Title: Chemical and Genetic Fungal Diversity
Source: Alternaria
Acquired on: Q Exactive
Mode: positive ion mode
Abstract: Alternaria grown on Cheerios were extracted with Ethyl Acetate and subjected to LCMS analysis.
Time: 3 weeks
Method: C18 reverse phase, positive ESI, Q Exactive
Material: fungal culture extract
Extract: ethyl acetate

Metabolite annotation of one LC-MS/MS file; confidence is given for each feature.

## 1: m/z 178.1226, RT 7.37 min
top: m/z 178.1224 [C11H16NO+ precursor]
high: m/z 119.0490 [C8H7O+ (loss of C3H9N)]
mid: m/z 58.0653 [C3H8N+ (loss of C8H8O)],91.0541 [C7H7+ (loss of C4H9NO)],95.0490 [C6H7O+ (loss of C5H9N)],133.0648 [C9H9O+ (loss of C2H7N)],137.0595,160.0390,160.0753,161.0595
-> Ion formula C11H16NO+; adduct and structure open. Confidence 0.96.
Structure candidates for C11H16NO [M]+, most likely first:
  0.25 (2-formylphenyl)methyl-trimethylazanium, C[N+](C)(C)Cc1ccccc1C=O
  0.04 trimethyl(phenacyl)azanium, C[N+](C)(C)CC(=O)c1ccccc1
  0.03 (3-formylphenyl)methyl-trimethylazanium, C[N+](C)(C)Cc1cccc(C=O)c1
  0.68 not listed

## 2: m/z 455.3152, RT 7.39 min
top: m/z 137.0596 [C8H9O2+]
high: m/z 69.0699 [C5H9+],81.0698 [C6H9+],85.0647 [C5H9O+]
mid: m/z 83.0854 [C6H11+],95.0854 [C7H11+],109.0647 [C7H9O+],109.1010 [C8H13+],113.0596 [C6H9O2+],138.0912
-> Ion formula C29H43O4+; adduct and structure open. Confidence 0.99.

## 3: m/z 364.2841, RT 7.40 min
top: m/z 304.2629 [C20H34NO+ (loss of C2H4O2)]
high: m/z 198.1123 [C10H16NO3+ (loss of C12H22)]
mid: m/z 62.0602 [C2H8NO+],81.0698 [C6H9+],87.0440 [C4H7O2+],95.0854 [C7H11+],104.0705 [C4H10NO2+],168.1017 [C9H14NO2+ (loss of C13H24O)],305.2669,322.2728 [C20H36NO2+ (loss of C2H2O)]
-> Ion formula C22H38NO3+; adduct and structure open. Confidence 0.99.
Structure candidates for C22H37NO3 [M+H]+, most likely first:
  0.10 CCC=CCC=CCC=CCCCCCCCC(=O)NCCOC(C)=O (in silico)
  0.90 not listed

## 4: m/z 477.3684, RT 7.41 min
top: m/z 280.2632 [C18H34NO+ (loss of C10H15NO3)]
high: m/z 262.2527 [C18H32N+],429.3466 [C27H45N2O2+ (loss of CH4O2)]
mid: m/z 67.0543 [C5H7+],69.0699 [C5H9+],81.0698 [C6H9+],83.0854 [C6H11+],94.0650 [C6H8N+],95.0854 [C7H11+],281.2665
-> Ion formula probably C28H49N2O4+. Confidence 0.77.

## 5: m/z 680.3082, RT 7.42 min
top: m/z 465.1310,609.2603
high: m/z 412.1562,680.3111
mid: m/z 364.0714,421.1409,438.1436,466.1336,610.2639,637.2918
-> No confident match or formula.

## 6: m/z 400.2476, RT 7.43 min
top: m/z 201.1635 [C15H21+ (loss of C9H13NO4)]
high: m/z 145.1010 [C11H13+],196.0967 [C10H14NO3+],400.2465 [C24H34NO4+ precursor]
mid: m/z 84.0443 [C4H6NO+],105.0698 [C8H9+],107.0854 [C8H11+],159.1165 [C12H15+],178.0860 [C10H12NO2+],382.2363 [C24H32NO3+ (loss of H2O)]
-> Level 2: Altersetin | C24H33NO4 | [M+H]+ | CC=CC=CC1C=CC2CC(C)CCC2C1(C)C(O)=C1C(=O)C(C(C)O)N=C1O Alternative with the same formula: CC=CC=CC1C=CC2CC(C)CCC2C1(C)C(=O)c1c(O)[nH]c(C(C)O)c1O. Compound class: Organoheterocyclic compounds / Pyrrolines.

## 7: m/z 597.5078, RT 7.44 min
top: m/z 69.0699 [C5H9+],81.0698 [C6H9+],83.0854 [C6H11+],95.0854 [C7H11+],97.1011 [C7H13+],137.0596 [C8H9O2+]
high: m/z 57.0701 [C4H9+],67.0543 [C5H7+],109.1011 [C8H13+],299.2581 [C18H35O3+]
-> Ion formula C36H69O6+; adduct and structure open. Likely class: Fatty Acyls. Confidence 0.92.

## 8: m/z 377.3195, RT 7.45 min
top: m/z 377.3196 [C28H41+ precursor]
high: m/z 69.0699 [C5H9+],157.1010 [C12H13+]
mid: m/z 57.0701 [C4H9+],72.0807,81.0698 [C6H9+],83.0854 [C6H11+],95.0854 [C7H11+],118.0861,159.1167 [C12H15+]
-> Ion formula C28H41+; adduct and structure open. Confidence 0.99.
Structure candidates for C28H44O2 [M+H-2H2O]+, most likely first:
  0.06 CC1=C(C=CC2=CCCC3(C)C2CCC3C(C)C=CC(C)C(C)C)CC(O)CC1O
  0.05 CC(C)C(C)C=CC(C)C1CCC2C3=C(CCC21C)C1(C)CCC(O)CC1(O)C=C3 (in silico)
  0.89 not listed

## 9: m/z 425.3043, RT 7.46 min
top: m/z 69.0699 [C5H9+],425.3044 [C28H41O3+ precursor]
high: m/z 83.0854 [C6H11+],365.1927,407.2939 [C28H39O2+ (loss of H2O)]
mid: m/z 57.0701 [C4H9+],81.0698 [C6H9+],95.0854 [C7H11+],173.0959 [C12H13O+],389.2834 [C28H37O+ (loss of 2 H2O)]
-> Ion formula C28H41O3+; adduct and structure open. Likely class: Steroids and steroid derivatives. Confidence 0.94.

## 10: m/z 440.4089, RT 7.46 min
top: m/z 340.3204 [C21H42NO2+ (loss of C6H12O)],440.4089 [C27H54NO3+ precursor]
high: m/z 283.2627 [C18H35O2+ (loss of C9H19NO)]
mid: m/z 62.0602 [C2H8NO+],69.0699 [C5H9+],81.0698 [C6H9+],83.0854 [C6H11+],102.0912 [C5H12NO+],300.2892 [C18H38NO2+ (loss of C9H16O)],423.2881
-> Likely formula C27H53NO3 ([M+H]+, ion C27H54NO3+). Confidence 0.91.
Structure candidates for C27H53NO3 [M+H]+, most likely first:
  0.20 CCCCCCCCCCCCCCCC(=O)OCCN1C(C)(C)CC(O)CC1(C)C (in silico)
  0.80 not listed

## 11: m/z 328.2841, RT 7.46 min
top: m/z 90.0549 [C3H8NO2+]
mid: m/z 57.0701 [C4H9+],71.0855 [C5H11+],72.0443 [C3H6NO+],95.0854 [C7H11+],129.0181,239.2367 [C16H31O+ (loss of C3H7NO2)],310.2735 [C19H36NO2+ (loss of H2O)],328.2851 [C19H38NO3+ precursor]
low: m/z 85.1011 [C6H13+]
-> Likely formula C19H37NO3 ([M+H]+, ion C19H38NO3+). Confidence 0.94.
Structure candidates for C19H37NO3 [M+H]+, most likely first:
  0.07 Ala-C16:0, CCCCCCCCCCCCCCCC(=O)NC(C)C(=O)O
  0.07 3-(hexadecanoylamino)propanoic acid, CCCCCCCCCCCCCCCC(=O)NCCC(=O)O (in silico)
  0.86 not listed

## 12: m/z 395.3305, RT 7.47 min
top: m/z 69.0699 [C5H9+],211.1479 [C16H19+ (loss of C12H24O)],377.3197 [C28H41+ (loss of H2O)],395.3306 [C28H43O+ precursor]
high: m/z 81.0698 [C6H9+],83.0854 [C6H11+],95.0854 [C7H11+],109.1010 [C8H13+],199.1479 [C15H19+ (loss of C13H24O)],225.1634 [C17H21+ (loss of C11H22O)]
-> Ion formula C28H43O+; adduct and structure open. Likely class: Steroids and steroid derivatives. Confidence 0.99.

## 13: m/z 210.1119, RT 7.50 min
top: m/z 154.0496 [C7H8NO3+ (loss of C4H8)]
mid: m/z 95.0854 [C7H11+ (loss of C4H5NO3)],112.0391 [C5H6NO2+ (loss of C6H10O)],168.0651 [C8H10NO3+ (loss of C3H6)],169.0492,210.1122 [C11H16NO3+ precursor]
low: m/z 81.0698 [C6H9+ (loss of C5H7NO3)],150.0548 [C8H8NO2+ (loss of C3H8O)],175.1480
-> Likely formula C11H15NO3 ([M+H]+, ion C11H16NO3+). Confidence 0.85.

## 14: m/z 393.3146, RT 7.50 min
top: m/z 69.0699 [C5H9+],375.3039 [C28H39+ (loss of H2O)],393.3152 [C28H41O+ precursor]
high: m/z 83.0854 [C6H11+],249.1635 [C19H21+ (loss of C9H20O)]
mid: m/z 57.0701 [C4H9+],157.1010 [C12H13+],250.1701,251.1789 [C19H23+ (loss of C9H18O)],267.1740 [C19H23O+ (loss of C9H18)]
-> Ion formula C28H41O+; adduct and structure open. Confidence 0.97.

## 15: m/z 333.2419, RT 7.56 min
top: m/z 69.0699 [C5H9+],149.1323 [C11H17+ (loss of C10H16O3)]
high: m/z 83.0854 [C6H11+],315.2312 [C21H31O2+ (loss of H2O)]
mid: m/z 57.0701 [C4H9+],93.0698 [C7H9+],95.0854 [C7H11+],107.0854 [C8H11+],125.1323 [C9H17+],191.1065 [C12H15O2+ (loss of C9H18O)]
-> Ion formula C21H33O3+; adduct and structure open. Likely class: Prenol lipids. Confidence 1.00.

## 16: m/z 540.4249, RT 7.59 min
top: m/z 340.3204 [C21H42NO2+]
high: m/z 102.0913 [C5H12NO+],123.1167 [C9H15+],283.2627 [C18H35O2+],540.4269 [C31H58NO6+ precursor]
mid: m/z 81.0698 [C6H9+],84.0807 [C5H10N+],184.1694 [C11H22NO+],341.3237
low: m/z 69.0699 [C5H9+]
-> Likely formula C31H57NO6 ([M+H]+, ion C31H58NO6+). Likely class: Fatty Acyls. Confidence 0.94.
Structure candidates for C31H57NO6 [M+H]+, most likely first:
  0.23 CCCCCCCCCCCCCCCC(=O)OCCN1C(C)(C)CC(OC(=O)CCC(=O)O)CC1(C)C (in silico)
  0.77 not listed

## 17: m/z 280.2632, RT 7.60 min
top: m/z 81.0698 [C6H9+ (loss of C12H25NO)],95.0854 [C7H11+ (loss of C11H23NO)],109.1011 [C8H13+ (loss of C10H21NO)],245.2260 [C18H29+ (loss of H2O + NH3)],263.2367 [C18H31O+ (loss of NH3)],280.2630 [C18H34NO+ precursor]
high: m/z 67.0543 [C5H7+],69.0699 [C5H9+],83.0854 [C6H11+ (loss of C12H23NO)],97.1011 [C7H13+ (loss of C11H21NO)]
-> Ion formula C18H34NO+; adduct and structure open. Likely class: Fatty Acyls. Confidence 1.00.

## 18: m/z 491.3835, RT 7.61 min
top: m/z 86.0599 [C4H8NO+],197.1282 [C10H17N2O2+],294.2786 [C19H36NO+ (loss of C10H15NO3)]
high: m/z 69.0699 [C5H9+],81.0698 [C6H9+],83.0854 [C6H11+],95.0854 [C7H11+],235.1437 [C13H19N2O2+],276.2681 [C19H34N+]
mid: m/z 105.0698 [C8H9+]
-> Ion formula C29H51N2O4+; adduct and structure open. Confidence 0.95.

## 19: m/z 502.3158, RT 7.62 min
top: m/z 133.1011 [C10H13+]
high: m/z 149.0960 [C10H13O+]
mid: m/z 69.0699,85.0647 [C5H9O+],91.0541 [C7H7+],111.0804,127.0752,153.0908 [C9H13O2+],171.1014 [C9H15O3+],189.1120 [C9H17O4+]
-> C29H40O6, [M+NH4]+: CCCc1ccc(C2OC(C(O)CO)C3OC(c4ccc(CCC)cc4)OC(CCC)C3O2)cc1 or an isomer (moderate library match). Compound class: Benzene and substituted derivatives.

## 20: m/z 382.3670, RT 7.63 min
top: m/z 62.0602 [C2H8NO+],283.2627 [C18H35O2+ (loss of C6H13N)],300.2892 [C18H38NO2+ (loss of C6H10)],382.3673 [C24H48NO2+ precursor]
mid: m/z 55.0545 [C4H7+],83.0854 [C6H11+],200.0213,214.0368,284.2663,301.2925
-> Fragments are those of a N-acylethanolamine. Mass fits NAE 22:1, C24H47NO2, as [M+H]+. The chain is known only by its carbons and double bonds.

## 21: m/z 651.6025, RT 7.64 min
top: m/z 62.0602 [C2H8NO+],326.3048 [C20H40NO2+]
mid: m/z 309.2777 [C20H37O2+],327.3083,579.2995
low: m/z 81.0699 [C6H9+],419.1746
-> Ion formula C40H79N2O4+; adduct and structure open. Likely class: Organonitrogen compounds. Confidence 1.00.

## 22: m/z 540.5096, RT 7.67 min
top: m/z 170.1537 [C10H20NO+],540.5088 [C32H66N3O3+ precursor]
mid: m/z 340.3203 [C21H42NO2+],354.3359 [C22H44NO2+ (loss of C10H22N2O)]
low: m/z 171.1572
-> Ion formula probably C32H66N3O3+. Confidence 0.61.

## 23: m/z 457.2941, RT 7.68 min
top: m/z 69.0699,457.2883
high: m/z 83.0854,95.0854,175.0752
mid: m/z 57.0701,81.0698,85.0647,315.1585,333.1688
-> Not annotated.

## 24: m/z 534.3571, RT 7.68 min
top: m/z 107.0490 [C7H7O+],283.2417 [C21H31+]
high: m/z 119.0854 [C9H11+],168.1017 [C9H14NO2+],213.1635 [C16H21+],307.2418 [C23H31+]
mid: m/z 109.1011 [C8H13+],157.1010 [C12H13+],227.1792 [C17H23+],516.3460 [C34H46NO3+ (loss of H2O)]
-> Formula only (level 4): ion C34H48NO4+; adduct uncertain.

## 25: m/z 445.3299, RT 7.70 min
top: m/z 69.0699 [C5H9+],427.3199 [C28H43O3+ (loss of H2O)]
high: m/z 83.0854 [C6H11+],409.3094 [C28H41O2+ (loss of 2 H2O)]
mid: m/z 57.0701 [C4H9+],81.0334 [C5H5O+],125.1323 [C9H17+],189.0908 [C12H13O2+],428.3234,445.3308 [C28H45O4+ precursor]
-> Ion formula C28H45O4+; adduct and structure open. Confidence 1.00.

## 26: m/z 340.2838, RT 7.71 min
top: m/z 340.2835 [C20H38NO3+ precursor]
high: m/z 60.0446 [C2H6NO+]
mid: m/z 69.0699 [C5H9+],81.0698 [C6H9+],83.0854 [C6H11+],95.0854 [C7H11+],97.1011 [C7H13+],109.1011 [C8H13+],280.2632 [C18H34NO+ (loss of C2H4O2)],298.2735 [C18H36NO2+ (loss of C2H2O)]
-> Likely formula C20H37NO3 ([M+H]+, ion C20H38NO3+). Likely class: Fatty Acyls. Confidence 0.78.

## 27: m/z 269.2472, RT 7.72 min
top: m/z 69.0699 [C5H9+],81.0698 [C6H9+ (loss of C11H24O2)],83.0854 [C6H11+ (loss of C11H22O2)],97.1011 [C7H13+ (loss of C10H20O2)],121.1010,135.1167 [C10H15+ (loss of C7H18O2)],219.2105 [C16H27+ (loss of CH6O2)],237.2210 [C16H29O+ (loss of CH4O)]
high: m/z 95.0854 [C7H11+ (loss of C10H22O2)],149.1323
-> Ion formula C17H33O2+; adduct and structure open. Likely class: Fatty Acyls. Confidence 1.00.
Structure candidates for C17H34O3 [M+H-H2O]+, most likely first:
  0.07 methyl 7-hydroxyhexadecanoate, CCCCCCCCCC(O)CCCCCC(=O)OC
  0.07 methyl 10-hydroxyhexadecanoate, CCCCCCC(O)CCCCCCCCC(=O)OC
  0.06 methyl 8-hydroxyhexadecanoate, CCCCCCCCC(O)CCCCCCC(=O)OC
  0.05 methyl 6-hydroxyhexadecanoate, CCCCCCCCCCC(O)CCCCC(=O)OC
  0.03 methyl 9-hydroxyhexadecanoate, CCCCCCCC(O)CCCCCCCC(=O)OC
  0.72 not listed

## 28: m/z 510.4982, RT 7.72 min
top: m/z 184.1694 [C11H22NO+],510.4986 [C31H64N3O2+ precursor]
mid: m/z 185.1728,310.3099 [C20H40NO+]
low: m/z 127.1116 [C8H15O+]
-> Likely formula C31H63N3O2 ([M+H]+, ion C31H64N3O2+). Likely class: Fatty Acyls. Confidence 0.98.
Structure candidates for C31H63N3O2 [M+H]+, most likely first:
  0.20 CCCCCCCCCCCCCCCC(=O)NCCCCNCCCNC(=O)CCCCCCC (in silico)
  0.80 not listed

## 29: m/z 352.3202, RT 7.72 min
top: m/z 81.0698 [C6H9+],95.0854 [C7H11+],306.2786 [C20H36NO+ (loss of C2H6O)],335.2939 [C22H39O2+ (loss of NH3)]
high: m/z 67.0543 [C5H7+],69.0699 [C5H9+],83.0854 [C6H11+],90.0549 [C3H8NO2+],109.1011 [C8H13+],123.1166 [C9H15+]
-> Ion formula C22H42NO2+; adduct and structure open. Confidence 0.92.

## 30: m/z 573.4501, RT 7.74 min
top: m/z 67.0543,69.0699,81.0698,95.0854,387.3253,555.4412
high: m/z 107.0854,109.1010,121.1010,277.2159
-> Unassigned.

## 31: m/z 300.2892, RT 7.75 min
top: m/z 62.0602 [C2H8NO+]
high: m/z 258.2696
mid: m/z 57.0701 [C4H9+],71.0855 [C5H11+],95.0854 [C7H11+],257.2666,259.0596,283.2624 [C18H35O2+ (loss of NH3)],300.2892 [C18H38NO2+ precursor]
low: m/z 282.2784 [C18H36NO+ (loss of H2O)]
-> Putatively Palmitoylethanolamide (C18H37NO2, [M+H]+): CCCCCCCCCCCCCCCC(=O)NCCO In shorthand, NAE 16:0. Chain, branch and double-bond positions are not determined. Compound class: Organic acids and derivatives / Carboximidic acids and derivatives.

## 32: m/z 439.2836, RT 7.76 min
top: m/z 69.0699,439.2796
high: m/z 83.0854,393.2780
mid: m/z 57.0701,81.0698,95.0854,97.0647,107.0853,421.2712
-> Not annotated.

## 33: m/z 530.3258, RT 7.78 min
top: m/z 107.0490 [C7H7O+],255.1741 [C18H23O+],323.2364 [C23H31O+]
high: m/z 95.0854 [C7H11+],191.0701 [C11H11O3+],295.2415 [C22H31+],305.2259 [C23H29+],314.1382 [C18H20NO4+],462.2635 [C29H36NO4+ (loss of C5H8)],530.3204 [C34H44NO4+ precursor]
-> Ion formula C34H44NO4+; adduct and structure open. Confidence 0.98.

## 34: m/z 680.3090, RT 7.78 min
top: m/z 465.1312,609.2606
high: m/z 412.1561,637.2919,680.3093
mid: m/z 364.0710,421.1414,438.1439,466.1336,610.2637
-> Unassigned.

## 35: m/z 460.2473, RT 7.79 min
top: m/z 69.0699 [C5H9+]
high: m/z 83.0854 [C6H11+],126.0184 [C5H4NO3+],147.1165 [C11H15+],204.0653 [C11H10NO3+],354.2055 [C22H28NO3+ (loss of C7H6O)]
mid: m/z 119.0855 [C9H11+],171.1165 [C13H15+],227.1790 [C17H23+],315.2308
-> Ion formula C29H34NO4+; adduct and structure open. Confidence 0.93.

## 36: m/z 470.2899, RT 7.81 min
top: m/z 69.0699 [C5H9+],452.2786 [C28H38NO4+ (loss of H2O)],470.2888 [C28H40NO5+ precursor]
mid: m/z 83.0854 [C6H11+],137.0597 [C8H9O2+],328.1536 [C19H22NO4+ (loss of C9H18O)],371.2576 [C24H35O3+ (loss of C4H5NO2)],406.2728 [C27H36NO2+ (loss of CH2O2 + H2O)],434.2678 [C28H36NO3+ (loss of 2 H2O)],453.2815
-> Ion formula C28H40NO5+; adduct and structure open. Confidence 0.96.

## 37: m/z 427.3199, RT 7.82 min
top: m/z 69.0699 [C5H9+]
high: m/z 83.0854 [C6H11+],409.3103 [C28H41O2+ (loss of H2O)],427.3214 [C28H43O3+ precursor]
mid: m/z 57.0701 [C4H9+],81.0698 [C6H9+],95.0854 [C7H11+],125.1324,189.0909 [C12H13O2+],285.1846
-> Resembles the [M+H]+ spectrum of Ergosterol peroxide (CC(C)C(C)C=CC(C)C1CCC2C1(C)CCC1C23C=CC2(CC(O)CCC12C)OO3, m/z 429.3363); the precursor differs by -H2. Formula C28H42O3, [M+H]+. The scaffold is a hypothesis.

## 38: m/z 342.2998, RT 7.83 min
top: m/z 90.0549 [C3H8NO2+]
mid: m/z 57.0701 [C4H9+],71.0855 [C5H11+],72.0444 [C3H6NO+],76.0757 [C3H10NO+],95.0854 [C7H11+],109.1010 [C8H13+],253.2522 [C17H33O+ (loss of C3H7NO2)],324.2890 [C20H38NO2+ (loss of H2O)],342.2979 [C20H40NO3+ precursor]
-> Likely formula C20H39NO3 ([M+H]+, ion C20H40NO3+). Likely class: Carboxylic acids and derivatives. Confidence 0.95.
